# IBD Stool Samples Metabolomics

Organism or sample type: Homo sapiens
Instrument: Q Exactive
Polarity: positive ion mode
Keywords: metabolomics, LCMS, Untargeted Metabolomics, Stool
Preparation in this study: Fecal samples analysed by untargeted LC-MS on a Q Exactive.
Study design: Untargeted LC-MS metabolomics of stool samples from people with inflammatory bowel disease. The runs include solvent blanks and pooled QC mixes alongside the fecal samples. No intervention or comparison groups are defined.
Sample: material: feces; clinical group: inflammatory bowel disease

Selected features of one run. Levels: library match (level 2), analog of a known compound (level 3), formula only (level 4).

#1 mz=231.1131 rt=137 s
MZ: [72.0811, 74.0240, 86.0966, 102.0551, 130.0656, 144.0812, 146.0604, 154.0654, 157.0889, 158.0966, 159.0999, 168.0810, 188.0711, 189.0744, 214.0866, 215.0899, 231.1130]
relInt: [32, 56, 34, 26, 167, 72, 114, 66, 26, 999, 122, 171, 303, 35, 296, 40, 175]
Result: [M+H]+, C13H14N2O2, CC1NC(C(=O)O)Cc2c1[nH]c1ccccc21, Tetrahydroharman-3-carboxylic acid [level 2].
Fragment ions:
74.0240: C2H4NO2+
102.0551: C4H8NO2+
130.0656: C9H8N+ indolylmethyl (quinolinium)
144.0812: C10H10N+
146.0604: C9H8NO+
154.0654: C11H8N+
158.0966: C11H12N+
168.0810: C12H10N+
188.0711: C11H10NO2+
214.0866: C13H12NO2+
231.1130: C13H15N2O2+ precursor

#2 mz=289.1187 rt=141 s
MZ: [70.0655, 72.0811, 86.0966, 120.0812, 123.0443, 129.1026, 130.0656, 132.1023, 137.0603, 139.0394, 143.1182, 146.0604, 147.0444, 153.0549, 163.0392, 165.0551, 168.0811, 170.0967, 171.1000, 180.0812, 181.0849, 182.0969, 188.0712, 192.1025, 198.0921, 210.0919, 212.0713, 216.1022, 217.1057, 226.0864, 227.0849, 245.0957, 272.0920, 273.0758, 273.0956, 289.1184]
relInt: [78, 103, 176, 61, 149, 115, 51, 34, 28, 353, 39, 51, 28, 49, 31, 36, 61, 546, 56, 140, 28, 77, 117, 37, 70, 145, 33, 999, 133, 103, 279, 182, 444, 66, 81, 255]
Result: Likely formula C15H16N2O4 ([M+H]+, ion C15H17N2O4+). (p = 0.86).
Fragment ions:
70.0655: C4H8N+
72.0811: C4H10N+
86.0966: C5H12N+
120.0812: C8H10N+
123.0443: C7H7O2+
130.0656: C9H8N+
139.0394: C7H7O3+
146.0604: C9H8NO+
153.0549: C8H9O3+
168.0811: C12H10N+
170.0967: C12H12N+
180.0812: C13H10N+
182.0969: C13H12N+
188.0712: C11H10NO2+
198.0921: C13H12NO+
210.0919: C14H12NO+
216.1022: C13H14NO2+
226.0864: C14H12NO2+
272.0920: C15H14NO4+
289.1184: C15H17N2O4+ precursor
Structure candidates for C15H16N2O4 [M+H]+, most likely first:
O=C(O)CCC1NC(C(=O)O)Cc2c1[nH]c1ccccc21, p=0.26
something else, p=0.74

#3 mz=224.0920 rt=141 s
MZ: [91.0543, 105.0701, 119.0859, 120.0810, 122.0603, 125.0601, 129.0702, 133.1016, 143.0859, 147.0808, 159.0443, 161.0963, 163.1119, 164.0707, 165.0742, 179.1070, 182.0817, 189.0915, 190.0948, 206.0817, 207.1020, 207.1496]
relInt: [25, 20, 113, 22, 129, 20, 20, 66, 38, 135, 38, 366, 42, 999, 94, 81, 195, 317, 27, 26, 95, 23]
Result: Likely formula C11H13NO4 ([M+H]+, ion C11H14NO4+). (p = 0.90).
Fragment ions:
119.0859: C9H11+
122.0603: C7H8NO+
133.1016: C10H13+
147.0808: C10H11O+
164.0707: C9H10NO2+
182.0817: C9H12NO3+

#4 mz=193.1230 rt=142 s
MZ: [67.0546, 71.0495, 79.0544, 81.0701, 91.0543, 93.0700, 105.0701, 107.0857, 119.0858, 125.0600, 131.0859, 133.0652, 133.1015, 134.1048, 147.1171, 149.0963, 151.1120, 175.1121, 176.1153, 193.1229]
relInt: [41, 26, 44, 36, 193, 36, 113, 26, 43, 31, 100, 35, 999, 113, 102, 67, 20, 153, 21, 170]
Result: Composition C12H17O2+; not identified further. (p = 1.00).
Fragment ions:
67.0546: C5H7+
79.0544: C6H7+
91.0543: C7H7+
105.0701: C8H9+
119.0858: C9H11+
131.0859: C10H11+
133.1015: C10H13+
147.1171: C11H15+
149.0963: C10H13O+
175.1121: C12H15O+
193.1229: C12H17O2+ precursor

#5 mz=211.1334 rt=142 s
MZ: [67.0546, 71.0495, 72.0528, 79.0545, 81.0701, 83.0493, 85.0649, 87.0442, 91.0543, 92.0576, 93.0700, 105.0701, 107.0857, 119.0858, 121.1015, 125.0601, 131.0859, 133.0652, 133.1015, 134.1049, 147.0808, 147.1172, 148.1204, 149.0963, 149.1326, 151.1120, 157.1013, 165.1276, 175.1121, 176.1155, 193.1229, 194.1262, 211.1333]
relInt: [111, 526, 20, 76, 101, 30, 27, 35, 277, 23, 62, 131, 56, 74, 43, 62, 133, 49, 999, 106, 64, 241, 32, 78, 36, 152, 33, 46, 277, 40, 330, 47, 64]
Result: Likely formula C12H18O3 ([M+H]+, ion C12H19O3+). (p = 0.93).
Fragment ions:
67.0546: C5H7+
71.0495: C4H7O+
79.0545: C6H7+
81.0701: C6H9+
91.0543: C7H7+
93.0700: C7H9+
105.0701: C8H9+
107.0857: C8H11+
119.0858: C9H11+
121.1015: C9H13+
125.0601: C7H9O2+
131.0859: C10H11+
133.0652: C9H9O+
133.1015: C10H13+
147.0808: C10H11O+
147.1172: C11H15+
149.0963: C10H13O+
151.1120: C10H15O+
165.1276: C11H17O+
175.1121: C12H15O+
193.1229: C12H17O2+
211.1333: C12H19O3+ precursor
Structure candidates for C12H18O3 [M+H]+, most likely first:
Jasmonic acid, CCC=CCC1C(=O)CCC1CC(=O)O, p=0.40
something else, p=0.60

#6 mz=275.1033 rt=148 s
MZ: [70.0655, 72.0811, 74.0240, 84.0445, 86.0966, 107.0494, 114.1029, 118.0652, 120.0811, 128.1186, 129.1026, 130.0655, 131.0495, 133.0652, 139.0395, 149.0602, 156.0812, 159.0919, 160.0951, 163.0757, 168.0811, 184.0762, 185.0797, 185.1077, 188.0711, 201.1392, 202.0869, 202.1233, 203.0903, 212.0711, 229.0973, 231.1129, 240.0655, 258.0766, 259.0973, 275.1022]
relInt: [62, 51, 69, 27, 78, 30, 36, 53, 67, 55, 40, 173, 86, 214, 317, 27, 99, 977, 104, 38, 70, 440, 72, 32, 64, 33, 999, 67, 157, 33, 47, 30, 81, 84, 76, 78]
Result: C14H15N2O4+ fits the precursor and fragments; [M+H]+ of C14H14N2O4. Structure not assigned.
Fragment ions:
70.0655: C4H8N+
72.0811: C4H10N+
74.0240: C2H4NO2+
118.0652: C8H8N+
120.0811: C8H10N+
130.0655: C9H8N+
131.0495: C9H7O+
133.0652: C9H9O+
139.0395: C7H7O3+
156.0812: C11H10N+
159.0919: C10H11N2+
168.0811: C12H10N+
184.0762: C12H10NO+
188.0711: C11H10NO2+
202.0869: C12H12NO2+
229.0973: C13H13N2O2+
240.0655: C14H10NO3+
258.0766: C14H12NO4+
275.1022: C14H15N2O4+ precursor

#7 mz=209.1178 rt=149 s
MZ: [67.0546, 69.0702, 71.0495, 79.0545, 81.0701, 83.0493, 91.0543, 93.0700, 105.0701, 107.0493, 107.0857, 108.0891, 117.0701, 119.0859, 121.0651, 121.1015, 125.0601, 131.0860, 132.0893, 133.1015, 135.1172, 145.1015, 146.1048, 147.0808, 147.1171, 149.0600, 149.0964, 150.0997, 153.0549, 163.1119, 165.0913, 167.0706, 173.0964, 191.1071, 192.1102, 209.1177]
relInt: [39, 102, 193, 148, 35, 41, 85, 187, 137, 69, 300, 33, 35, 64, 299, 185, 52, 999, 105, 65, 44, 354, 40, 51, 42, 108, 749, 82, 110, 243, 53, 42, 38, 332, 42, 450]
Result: Composition C12H17O3+; not identified further. (p = 1.00).
Fragment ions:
69.0702: C5H9+
71.0495: C4H7O+
79.0545: C6H7+
83.0493: C5H7O+
91.0543: C7H7+
93.0700: C7H9+
105.0701: C8H9+
107.0493: C7H7O+
107.0857: C8H11+
119.0859: C9H11+
121.0651: C8H9O+
121.1015: C9H13+
125.0601: C7H9O2+
131.0860: C10H11+
133.1015: C10H13+
135.1172: C10H15+
145.1015: C11H13+
147.0808: C10H11O+
147.1171: C11H15+
149.0600: C9H9O2+
149.0964: C10H13O+
153.0549: C8H9O3+
163.1119: C11H15O+
165.0913: C10H13O2+
167.0706: C9H11O3+
191.1071: C12H15O2+
209.1177: C12H17O3+ precursor

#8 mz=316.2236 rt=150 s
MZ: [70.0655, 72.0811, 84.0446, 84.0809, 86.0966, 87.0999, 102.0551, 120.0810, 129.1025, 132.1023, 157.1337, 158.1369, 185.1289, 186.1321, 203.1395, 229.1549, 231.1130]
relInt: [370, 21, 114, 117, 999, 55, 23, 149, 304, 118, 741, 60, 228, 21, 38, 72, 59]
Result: Likely formula C15H29N3O4 ([M+H]+, ion C15H30N3O4+). (p = 0.96).
Fragment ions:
70.0655: C4H8N+
84.0446: C4H6NO+
84.0809: C5H10N+
86.0966: C5H12N+
120.0810: C8H10N+
129.1025: C6H13N2O+
132.1023: C6H14NO2+
157.1337: C8H17N2O+
185.1289: C9H17N2O2+
229.1549: C11H21N2O3+
Structure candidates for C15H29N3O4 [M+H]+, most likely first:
Ala-Ile-Ile, CCC(C)C(NC(=O)C(NC(=O)C(C)N)C(C)CC)C(=O)O, p=0.08
Ala-Ile-Leu, CCC(C)C(NC(=O)C(C)N)C(=O)NC(CC(C)C)C(=O)O, p=0.06
Ala-Leu-Ile, CCC(C)C(NC(=O)C(CC(C)C)NC(=O)C(C)N)C(=O)O, p=0.05
Ala-Leu-Leu, CC(C)CC(NC(=O)C(CC(C)C)NC(=O)C(C)N)C(=O)O, p=0.03
something else, p=0.78

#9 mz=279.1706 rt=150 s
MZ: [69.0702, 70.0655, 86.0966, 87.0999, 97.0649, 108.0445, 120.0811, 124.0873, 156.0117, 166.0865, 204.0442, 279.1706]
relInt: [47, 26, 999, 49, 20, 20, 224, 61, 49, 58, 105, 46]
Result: Likely formula C15H22N2O3 ([M+H]+, ion C15H23N2O3+). (p = 0.97).
Fragment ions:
69.0702: C5H9+
86.0966: C5H12N+
120.0811: C8H10N+
166.0865: C9H12NO2+
279.1706: C15H23N2O3+ precursor
Structure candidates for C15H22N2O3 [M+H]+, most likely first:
H-Ile-Phe, CCC(C)C(N)C(=O)NC(Cc1ccccc1)C(=O)O, p=0.16
H-Leu-Phe-OH, CC(C)CC(N)C(=O)NC(Cc1ccccc1)C(=O)O, p=0.12
something else, p=0.72

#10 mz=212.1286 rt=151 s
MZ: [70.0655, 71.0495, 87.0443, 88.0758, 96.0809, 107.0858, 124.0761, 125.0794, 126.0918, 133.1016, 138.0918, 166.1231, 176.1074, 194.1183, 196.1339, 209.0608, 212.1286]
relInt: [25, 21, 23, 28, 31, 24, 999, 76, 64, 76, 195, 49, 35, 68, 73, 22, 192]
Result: Composition C11H18NO3+; not identified further. (p = 1.00).
Fragment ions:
124.0761: C7H10NO+
126.0918: C7H12NO+
133.1016: C10H13+
138.0918: C8H12NO+
166.1231: C10H16NO+
194.1183: C11H16NO2+
212.1286: C11H18NO3+ precursor

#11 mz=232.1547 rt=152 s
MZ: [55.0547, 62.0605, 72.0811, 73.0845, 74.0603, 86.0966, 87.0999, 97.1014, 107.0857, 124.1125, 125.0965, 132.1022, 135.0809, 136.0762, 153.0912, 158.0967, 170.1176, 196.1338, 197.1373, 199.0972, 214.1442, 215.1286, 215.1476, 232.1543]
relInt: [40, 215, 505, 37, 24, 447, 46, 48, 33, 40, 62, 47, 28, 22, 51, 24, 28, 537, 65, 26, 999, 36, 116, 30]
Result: Composition C11H22NO4+; not identified further. (p = 0.99).
Fragment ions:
55.0547: C4H7+
62.0605: C2H8NO+
72.0811: C4H10N+
86.0966: C5H12N+
97.1014: C7H13+
124.1125: C8H14N+
125.0965: C8H13O+
132.1022: C6H14NO2+
153.0912: C9H13O2+
196.1338: C11H18NO2+
214.1442: C11H20NO3+
232.1543: C11H22NO4+ precursor

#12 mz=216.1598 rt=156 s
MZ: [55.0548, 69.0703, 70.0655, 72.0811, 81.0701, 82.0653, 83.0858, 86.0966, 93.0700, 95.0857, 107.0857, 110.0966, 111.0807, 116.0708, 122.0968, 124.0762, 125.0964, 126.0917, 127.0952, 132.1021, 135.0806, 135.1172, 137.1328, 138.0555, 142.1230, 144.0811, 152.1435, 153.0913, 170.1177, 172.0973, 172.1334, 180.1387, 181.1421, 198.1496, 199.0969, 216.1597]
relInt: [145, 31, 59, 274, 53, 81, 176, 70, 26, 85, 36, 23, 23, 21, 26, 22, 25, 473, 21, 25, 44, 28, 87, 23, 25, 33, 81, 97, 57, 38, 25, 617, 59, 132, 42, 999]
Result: Composition C11H22NO3+; not identified further. (p = 1.00).
Fragment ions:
55.0548: C4H7+
69.0703: C5H9+
70.0655: C4H8N+
72.0811: C4H10N+
81.0701: C6H9+
82.0653: C5H8N+
83.0858: C6H11+
86.0966: C5H12N+
93.0700: C7H9+
95.0857: C7H11+
107.0857: C8H11+
122.0968: C8H12N+
125.0964: C8H13O+
126.0917: C7H12NO+
132.1021: C6H14NO2+
135.0806: C9H11O+
135.1172: C10H15+
137.1328: C10H17+
142.1230: C8H16NO+
152.1435: C10H18N+
153.0913: C9H13O2+
170.1177: C9H16NO2+
172.0973: C8H14NO3+
172.1334: C9H18NO2+
180.1387: C11H18NO+
198.1496: C11H20NO2+
216.1597: C11H22NO3+ precursor
